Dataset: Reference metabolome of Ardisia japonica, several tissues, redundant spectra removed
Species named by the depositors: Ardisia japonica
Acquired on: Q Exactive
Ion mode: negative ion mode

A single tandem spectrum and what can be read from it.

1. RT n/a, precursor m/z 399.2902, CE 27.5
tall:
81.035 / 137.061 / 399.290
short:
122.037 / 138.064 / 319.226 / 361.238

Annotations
1 (399.2902): C26H39O3-; most likely C26H40O3 as [M-H]-. No structure assigned.
Ranked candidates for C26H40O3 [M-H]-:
(2-ethyl-5-hydroxyphenyl) (9Z,12Z)-octadeca-9,12-dienoate, CCCCCC=CCC=CCCCCCCCC(=O)Oc1cc(O)ccc1CC, p=11%
CCCCCC=CCC=CCCCCCCCC(=O)C(C)c1cc(O)cc(O)c1 (in silico), p=8%
CCCCCC=CCC=CCCCCCCCC(=O)Cc1cc(O)cc(OC)c1 (in silico), p=5%
something else, p=76%
Assigned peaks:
81.035: C5H5O-
137.061: C8H9O2-
399.290: C26H39O3- precursor
